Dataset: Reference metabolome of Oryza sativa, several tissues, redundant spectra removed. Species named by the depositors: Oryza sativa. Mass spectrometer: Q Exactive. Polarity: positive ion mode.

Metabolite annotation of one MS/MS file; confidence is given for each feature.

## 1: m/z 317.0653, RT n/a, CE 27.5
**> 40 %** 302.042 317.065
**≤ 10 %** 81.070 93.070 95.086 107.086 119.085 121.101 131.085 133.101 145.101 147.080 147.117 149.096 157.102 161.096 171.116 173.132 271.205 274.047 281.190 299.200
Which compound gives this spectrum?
Ion formula C16H13O7+; adduct and structure open. Confidence 1.00.
Fragment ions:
- 274.047 C14H10O6+•
- 302.042 C15H10O7+•
- 317.065 C16H13O7+ (precursor)

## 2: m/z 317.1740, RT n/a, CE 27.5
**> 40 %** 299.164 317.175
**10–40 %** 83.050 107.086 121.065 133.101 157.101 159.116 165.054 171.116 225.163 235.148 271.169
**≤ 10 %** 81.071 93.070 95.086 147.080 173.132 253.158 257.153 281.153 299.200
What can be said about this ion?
Ion formula C19H25O4+; adduct and structure open. Confidence 0.99.
Fragment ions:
- 81.071 C6H9+
- 83.050 C5H7O+
- 93.070 C7H9+
- 95.086 C7H11+
- 107.086 C8H11+
- 121.065 C8H9O+
- 133.101 C10H13+
- 147.080 C10H11O+
- 157.101 C12H13+
- 159.116 C12H15+
- 165.054 C9H9O3+
- 171.116 C13H15+
- 173.132 C13H17+
- 235.148 C18H19+
- 253.158 C18H21O+
- 257.153 C17H21O2+
- 271.169 C18H23O2+
- 281.153 C19H21O2+
- 299.164 C19H23O3+
- 317.175 C19H25O4+ (precursor)

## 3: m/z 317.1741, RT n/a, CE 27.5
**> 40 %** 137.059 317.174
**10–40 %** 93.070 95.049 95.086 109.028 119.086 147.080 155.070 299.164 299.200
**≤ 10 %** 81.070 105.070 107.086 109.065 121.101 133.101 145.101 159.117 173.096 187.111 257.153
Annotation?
Ion formula C19H25O4+; adduct and structure open. Confidence 0.99.
Fragment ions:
- 81.070 C6H9+
- 93.070 C7H9+
- 95.049 C6H7O+
- 95.086 C7H11+
- 105.070 C8H9+
- 107.086 C8H11+
- 109.028 C6H5O2+
- 109.065 C7H9O+
- 119.086 C9H11+
- 121.101 C9H13+
- 133.101 C10H13+
- 137.059 C8H9O2+
- 145.101 C11H13+
- 147.080 C10H11O+
- 155.070 C8H11O3+
- 159.117 C12H15+
- 173.096 C12H13O+
- 187.111 C13H15O+
- 257.153 C17H21O2+
- 299.164 C19H23O3+
- 317.174 C19H25O4+ (precursor)

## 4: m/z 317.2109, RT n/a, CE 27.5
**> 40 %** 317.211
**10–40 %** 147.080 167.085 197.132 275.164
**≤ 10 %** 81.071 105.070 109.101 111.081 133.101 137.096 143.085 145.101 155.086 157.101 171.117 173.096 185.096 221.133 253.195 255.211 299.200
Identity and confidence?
Ion formula C20H29O3+; adduct and structure open. Confidence 1.00.
Fragment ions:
- 81.071 C6H9+
- 105.070 C8H9+
- 109.101 C8H13+
- 111.081 C7H11O+
- 133.101 C10H13+
- 137.096 C9H13O+
- 143.085 C11H11+
- 145.101 C11H13+
- 147.080 C10H11O+
- 155.086 C12H11+
- 157.101 C12H13+
- 167.085 C13H11+
- 171.117 C13H15+
- 173.096 C12H13O+
- 185.096 C13H13O+
- 197.132 C15H17+
- 221.133 C17H17+
- 253.195 C19H25+
- 255.211 C19H27+
- 275.164 C17H23O3+
- 299.200 C20H27O2+
- 317.211 C20H29O3+ (precursor)

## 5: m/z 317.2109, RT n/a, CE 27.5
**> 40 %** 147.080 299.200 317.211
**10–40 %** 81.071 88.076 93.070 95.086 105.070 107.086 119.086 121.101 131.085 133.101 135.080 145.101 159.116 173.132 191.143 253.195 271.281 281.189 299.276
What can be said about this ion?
Ion formula C20H29O3+; adduct and structure open. Confidence 1.00.
Fragment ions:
- 81.071 C6H9+
- 93.070 C7H9+
- 95.086 C7H11+
- 105.070 C8H9+
- 107.086 C8H11+
- 119.086 C9H11+
- 121.101 C9H13+
- 131.085 C10H11+
- 133.101 C10H13+
- 135.080 C9H11O+
- 145.101 C11H13+
- 147.080 C10H11O+
- 159.116 C12H15+
- 173.132 C13H17+
- 191.143 C13H19O+
- 253.195 C19H25+
- 281.189 C20H25O+
- 299.200 C20H27O2+
- 317.211 C20H29O3+ (precursor)
Ranked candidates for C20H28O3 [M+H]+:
- CC12CCc3occc3C1CCC13CC(CO)C(O)(CCC12)C3: 7%
- Phytocassane A, C=CC1=CC(=O)C2C(CCC3C(C)(C)C(=O)C(O)CC23C)C1C: 5%
- phytocassane E, C=CC1=CC(=O)C2C(CCC3C(C)(C)C(=O)CC(O)C23C)C1C: 4%
- none of these: 84%

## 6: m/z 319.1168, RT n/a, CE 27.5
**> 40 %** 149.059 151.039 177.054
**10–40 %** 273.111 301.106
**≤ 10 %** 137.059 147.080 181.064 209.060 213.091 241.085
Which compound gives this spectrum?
Ion C17H19O6+, likely [M+H]+ of C17H18O6; structure open. Confidence 1.00.
Fragment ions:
- 137.059 C8H9O2+
- 149.059 C9H9O2+
- 151.039 C8H7O3+
- 177.054 C10H9O3+
- 181.064 C13H9O+
- 213.091 C14H13O2+
- 241.085 C15H13O3+
- 273.111 C16H17O4+
- 301.106 C17H17O5+
Ranked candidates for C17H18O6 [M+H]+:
- COc1cc(C(=O)C(CO)c2ccc(O)c(OC)c2)ccc1O: 41%
- Erone, COc1cc(C(=O)C(CO)Oc2ccccc2OC)ccc1O: 18%
- COc1ccc(C(=O)C(O)Cc2ccc(O)c(OC)c2)c(O)c1: 7%
- COc1ccc(O)c(C(=O)C(CO)c2ccc(OC)c(O)c2)c1: 4%
- none of these: 30%

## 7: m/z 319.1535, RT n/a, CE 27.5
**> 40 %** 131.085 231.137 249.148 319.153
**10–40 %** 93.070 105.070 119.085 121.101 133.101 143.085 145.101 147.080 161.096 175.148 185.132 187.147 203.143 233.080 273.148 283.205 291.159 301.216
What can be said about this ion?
Ion formula C18H23O5+; adduct and structure open. Confidence 0.94.
Fragment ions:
- 93.070 C7H9+
- 105.070 C8H9+
- 119.085 C9H11+
- 121.101 C9H13+
- 131.085 C10H11+
- 133.101 C10H13+
- 143.085 C11H11+
- 145.101 C11H13+
- 147.080 C10H11O+
- 161.096 C11H13O+
- 175.148 C13H19+
- 185.132 C14H17+
- 187.147 C14H19+
- 203.143 C14H19O+
- 231.137 C15H19O2+
- 249.148 C15H21O3+
- 273.148 C17H21O3+
- 291.159 C17H23O4+
- 319.153 C18H23O5+ (precursor)

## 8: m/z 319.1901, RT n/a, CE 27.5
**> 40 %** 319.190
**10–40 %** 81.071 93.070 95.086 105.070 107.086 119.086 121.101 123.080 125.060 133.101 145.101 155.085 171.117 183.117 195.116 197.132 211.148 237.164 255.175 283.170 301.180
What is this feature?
Ion C19H27O4+, likely [M+H]+ of C19H26O4; structure open. Confidence 0.82.
Fragment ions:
- 81.071 C6H9+
- 93.070 C7H9+
- 95.086 C7H11+
- 105.070 C8H9+
- 107.086 C8H11+
- 119.086 C9H11+
- 121.101 C9H13+
- 123.080 C8H11O+
- 125.060 C7H9O2+
- 133.101 C10H13+
- 145.101 C11H13+
- 155.085 C12H11+
- 171.117 C13H15+
- 183.117 C14H15+
- 197.132 C15H17+
- 211.148 C16H19+
- 237.164 C18H21+
- 255.175 C18H23O+
- 283.170 C19H23O2+
- 301.180 C19H25O3+
- 319.190 C19H27O4+ (precursor)
Ranked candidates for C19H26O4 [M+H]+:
- CC12CCC3C(CC(=O)C4CC(O)CCC43C=O)C1CCC2=O: 6%
- CC12CCC3C(COC(=O)C4CC(=O)CCC43C)C1CCC2=O: 5%
- CC12CCC3C(CCC4CC(=O)C(=O)CC43C)C1CC(O)C2=O: 5%
- CC12CC(O)C3C(CCC4=COC(=O)CCC43C)C1CCC2=O: 4%
- CC12CCC3C(CC=C4CC(O)CCC43C=O)C1CC(O)C2=O: 4%
- none of these: 76%

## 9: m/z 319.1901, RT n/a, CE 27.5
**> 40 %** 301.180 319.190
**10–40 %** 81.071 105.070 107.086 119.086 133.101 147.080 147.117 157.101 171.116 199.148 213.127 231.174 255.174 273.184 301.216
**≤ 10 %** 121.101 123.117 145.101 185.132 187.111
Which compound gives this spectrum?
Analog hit: parthenolide | C=C1C(=O)OC2C1CCC(C)=CCCC1(C)OC21 | [M+H]+ | delta +70.0419 | +C4H6O. (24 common, 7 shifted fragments) Formula C19H26O4, [M+H]+. The link is tentative.
Fragment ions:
- 81.071 C6H9+
- 105.070 C8H9+
- 107.086 C8H11+
- 119.086 C9H11+
- 121.101 C9H13+
- 133.101 C10H13+
- 145.101 C11H13+
- 147.080 C10H11O+
- 147.117 C11H15+
- 157.101 C12H13+
- 171.116 C13H15+
- 185.132 C14H17+
- 187.111 C13H15O+
- 213.127 C15H17O+
- 231.174 C16H23O+
- 255.174 C18H23O+
- 273.184 C18H25O2+
- 301.180 C19H25O3+
- 319.190 C19H27O4+ (precursor)

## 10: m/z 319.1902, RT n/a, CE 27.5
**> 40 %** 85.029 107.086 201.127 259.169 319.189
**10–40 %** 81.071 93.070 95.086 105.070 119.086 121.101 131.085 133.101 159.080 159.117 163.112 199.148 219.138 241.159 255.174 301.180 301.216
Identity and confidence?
Ion formula C19H27O4+; adduct and structure open. Confidence 0.99.
Fragment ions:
- 81.071 C6H9+
- 85.029 C4H5O2+
- 93.070 C7H9+
- 95.086 C7H11+
- 105.070 C8H9+
- 107.086 C8H11+
- 119.086 C9H11+
- 121.101 C9H13+
- 131.085 C10H11+
- 133.101 C10H13+
- 159.080 C11H11O+
- 159.117 C12H15+
- 163.112 C11H15O+
- 199.148 C15H19+
- 201.127 C14H17O+
- 219.138 C14H19O2+
- 241.159 C17H21O+
- 255.174 C18H23O+
- 259.169 C17H23O2+
- 301.180 C19H25O3+
- 319.189 C19H27O4+ (precursor)

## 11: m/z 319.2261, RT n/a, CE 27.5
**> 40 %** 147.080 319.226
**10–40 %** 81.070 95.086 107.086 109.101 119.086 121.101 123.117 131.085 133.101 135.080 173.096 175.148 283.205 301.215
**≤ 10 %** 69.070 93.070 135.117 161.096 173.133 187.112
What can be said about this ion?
Ion formula C20H31O3+; adduct and structure open. Confidence 1.00.
Fragment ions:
- 69.070 C5H9+
- 81.070 C6H9+
- 93.070 C7H9+
- 95.086 C7H11+
- 107.086 C8H11+
- 109.101 C8H13+
- 119.086 C9H11+
- 121.101 C9H13+
- 123.117 C9H15+
- 131.085 C10H11+
- 133.101 C10H13+
- 135.080 C9H11O+
- 135.117 C10H15+
- 147.080 C10H11O+
- 161.096 C11H13O+
- 173.096 C12H13O+
- 173.133 C13H17+
- 175.148 C13H19+
- 187.112 C13H15O+
- 283.205 C20H27O+
- 319.226 C20H31O3+ (precursor)

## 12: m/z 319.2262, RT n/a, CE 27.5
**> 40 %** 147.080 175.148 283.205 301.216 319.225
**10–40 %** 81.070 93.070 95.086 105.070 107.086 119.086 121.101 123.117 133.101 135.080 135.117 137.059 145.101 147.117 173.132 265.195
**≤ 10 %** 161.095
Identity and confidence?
Ion formula C20H31O3+; adduct and structure open. Confidence 1.00.
Fragment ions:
- 81.070 C6H9+
- 93.070 C7H9+
- 95.086 C7H11+
- 105.070 C8H9+
- 107.086 C8H11+
- 119.086 C9H11+
- 121.101 C9H13+
- 123.117 C9H15+
- 133.101 C10H13+
- 135.080 C9H11O+
- 135.117 C10H15+
- 137.059 C8H9O2+
- 145.101 C11H13+
- 147.080 C10H11O+
- 147.117 C11H15+
- 161.095 C11H13O+
- 173.132 C13H17+
- 175.148 C13H19+
- 265.195 C20H25+
- 283.205 C20H27O+
- 301.216 C20H29O2+
- 319.225 C20H31O3+ (precursor)

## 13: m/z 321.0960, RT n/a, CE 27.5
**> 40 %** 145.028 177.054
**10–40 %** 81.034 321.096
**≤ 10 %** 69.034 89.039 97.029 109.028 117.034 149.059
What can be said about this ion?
Ion formula C16H17O7+; adduct and structure open. Confidence 0.94.
Fragment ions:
- 81.034 C5H5O+
- 89.039 C7H5+
- 109.028 C6H5O2+
- 117.034 C8H5O+
- 145.028 C9H5O2+
- 149.059 C9H9O2+
- 177.054 C10H9O3+
- 321.096 C16H17O7+ (precursor)

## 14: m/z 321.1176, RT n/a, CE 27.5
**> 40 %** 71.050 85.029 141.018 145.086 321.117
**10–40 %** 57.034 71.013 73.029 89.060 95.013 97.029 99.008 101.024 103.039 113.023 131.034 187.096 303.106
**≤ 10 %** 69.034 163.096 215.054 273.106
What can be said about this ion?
Ion formula C13H21O9+; adduct and structure open. Confidence 1.00.
Fragment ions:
- 57.034 C3H5O+
- 69.034 C4H5O+
- 71.013 C3H3O2+
- 71.050 C4H7O+
- 73.029 C3H5O2+
- 85.029 C4H5O2+
- 89.060 C4H9O2+
- 95.013 C5H3O2+
- 97.029 C5H5O2+
- 99.008 C4H3O3+
- 101.024 C4H5O3+
- 103.039 C4H7O3+
- 113.023 C5H5O3+
- 131.034 C5H7O4+
- 141.018 C6H5O4+
- 145.086 C7H13O3+
- 163.096 C7H15O4+
- 187.096 C9H15O4+
- 215.054 C9H11O6+
- 303.106 C13H19O8+
- 321.117 C13H21O9+ (precursor)

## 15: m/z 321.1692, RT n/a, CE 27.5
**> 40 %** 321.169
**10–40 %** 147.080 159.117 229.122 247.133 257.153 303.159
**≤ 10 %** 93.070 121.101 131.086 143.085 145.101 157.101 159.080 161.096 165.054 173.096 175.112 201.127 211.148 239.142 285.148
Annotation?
Ion C18H25O5+, likely [M+H]+ of C18H24O5; structure open. Confidence 0.91.
Fragment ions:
- 93.070 C7H9+
- 121.101 C9H13+
- 131.086 C10H11+
- 143.085 C11H11+
- 145.101 C11H13+
- 147.080 C10H11O+
- 157.101 C12H13+
- 159.080 C11H11O+
- 159.117 C12H15+
- 161.096 C11H13O+
- 165.054 C9H9O3+
- 173.096 C12H13O+
- 175.112 C12H15O+
- 201.127 C14H17O+
- 211.148 C16H19+
- 229.122 C15H17O2+
- 239.142 C17H19O+
- 247.133 C15H19O3+
- 257.153 C17H21O2+
- 285.148 C18H21O3+
- 303.159 C18H23O4+
- 321.169 C18H25O5+ (precursor)
Ranked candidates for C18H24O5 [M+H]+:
- CC12CC(=O)C3C(CCC(=O)C3(C)CCC(=O)O)C1CCC2=O: 24%
- none of these: 76%

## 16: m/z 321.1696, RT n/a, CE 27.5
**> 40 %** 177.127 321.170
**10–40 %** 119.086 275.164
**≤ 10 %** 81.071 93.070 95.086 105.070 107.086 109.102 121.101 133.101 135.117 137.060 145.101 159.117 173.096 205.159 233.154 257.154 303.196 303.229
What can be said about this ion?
Ion C18H25O5+, likely [M+H]+ of C18H24O5; structure open. Confidence 0.70.
Fragment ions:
- 81.071 C6H9+
- 93.070 C7H9+
- 95.086 C7H11+
- 105.070 C8H9+
- 107.086 C8H11+
- 109.102 C8H13+
- 119.086 C9H11+
- 121.101 C9H13+
- 133.101 C10H13+
- 135.117 C10H15+
- 137.060 C8H9O2+
- 145.101 C11H13+
- 159.117 C12H15+
- 173.096 C12H13O+
- 177.127 C12H17O+
- 205.159 C14H21O+
- 233.154 C15H21O2+
- 257.154 C17H21O2+
- 275.164 C17H23O3+
- 321.170 C18H25O5+ (precursor)

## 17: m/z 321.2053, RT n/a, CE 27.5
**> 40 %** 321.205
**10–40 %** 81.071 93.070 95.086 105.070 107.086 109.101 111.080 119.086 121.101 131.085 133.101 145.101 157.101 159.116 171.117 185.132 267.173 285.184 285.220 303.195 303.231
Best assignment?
Ion formula C19H29O4+; adduct and structure open. Confidence 1.00.
Fragment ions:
- 81.071 C6H9+
- 93.070 C7H9+
- 95.086 C7H11+
- 105.070 C8H9+
- 107.086 C8H11+
- 109.101 C8H13+
- 111.080 C7H11O+
- 119.086 C9H11+
- 121.101 C9H13+
- 131.085 C10H11+
- 133.101 C10H13+
- 145.101 C11H13+
- 157.101 C12H13+
- 159.116 C12H15+
- 171.117 C13H15+
- 185.132 C14H17+
- 267.173 C19H23O+
- 285.184 C19H25O2+
- 303.195 C19H27O3+
- 321.205 C19H29O4+ (precursor)

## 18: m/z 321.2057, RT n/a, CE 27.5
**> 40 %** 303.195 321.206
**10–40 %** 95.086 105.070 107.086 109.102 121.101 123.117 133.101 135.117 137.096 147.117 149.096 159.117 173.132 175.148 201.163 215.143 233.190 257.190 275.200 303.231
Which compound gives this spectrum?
Precursor ion composition C19H29O4+; no structure assigned.
Fragment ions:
- 95.086 C7H11+
- 105.070 C8H9+
- 107.086 C8H11+
- 109.102 C8H13+
- 121.101 C9H13+
- 123.117 C9H15+
- 133.101 C10H13+
- 135.117 C10H15+
- 137.096 C9H13O+
- 147.117 C11H15+
- 149.096 C10H13O+
- 159.117 C12H15+
- 173.132 C13H17+
- 175.148 C13H19+
- 201.163 C15H21+
- 215.143 C15H19O+
- 233.190 C16H25O+
- 257.190 C18H25O+
- 275.200 C18H27O2+
- 303.195 C19H27O3+
- 321.206 C19H29O4+ (precursor)

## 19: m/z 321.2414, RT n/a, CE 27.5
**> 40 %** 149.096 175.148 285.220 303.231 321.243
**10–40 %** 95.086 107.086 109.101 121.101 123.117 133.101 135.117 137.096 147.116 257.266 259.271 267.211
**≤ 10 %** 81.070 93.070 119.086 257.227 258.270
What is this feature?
Ion C20H33O3+, likely [M+H]+ of C20H32O3; structure open. Likely class: Prenol lipids. Confidence 0.81.
Fragment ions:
- 81.070 C6H9+
- 93.070 C7H9+
- 95.086 C7H11+
- 107.086 C8H11+
- 109.101 C8H13+
- 119.086 C9H11+
- 121.101 C9H13+
- 123.117 C9H15+
- 133.101 C10H13+
- 135.117 C10H15+
- 137.096 C9H13O+
- 147.116 C11H15+
- 149.096 C10H13O+
- 175.148 C13H19+
- 257.227 C19H29+
- 267.211 C20H27+
- 285.220 C20H29O+
- 303.231 C20H31O2+
- 321.243 C20H33O3+ (precursor)

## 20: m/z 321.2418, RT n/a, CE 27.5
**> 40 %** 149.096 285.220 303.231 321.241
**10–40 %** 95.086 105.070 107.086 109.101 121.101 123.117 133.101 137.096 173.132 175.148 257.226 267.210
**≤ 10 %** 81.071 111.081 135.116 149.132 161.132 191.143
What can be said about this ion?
Ion formula C20H33O3+; adduct and structure open. Confidence 1.00.
Fragment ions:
- 81.071 C6H9+
- 95.086 C7H11+
- 105.070 C8H9+
- 107.086 C8H11+
- 109.101 C8H13+
- 111.081 C7H11O+
- 121.101 C9H13+
- 123.117 C9H15+
- 133.101 C10H13+
- 135.116 C10H15+
- 137.096 C9H13O+
- 149.096 C10H13O+
- 149.132 C11H17+
- 161.132 C12H17+
- 173.132 C13H17+
- 175.148 C13H19+
- 191.143 C13H19O+
- 257.226 C19H29+
- 267.210 C20H27+
- 285.220 C20H29O+
- 303.231 C20H31O2+
- 321.241 C20H33O3+ (precursor)
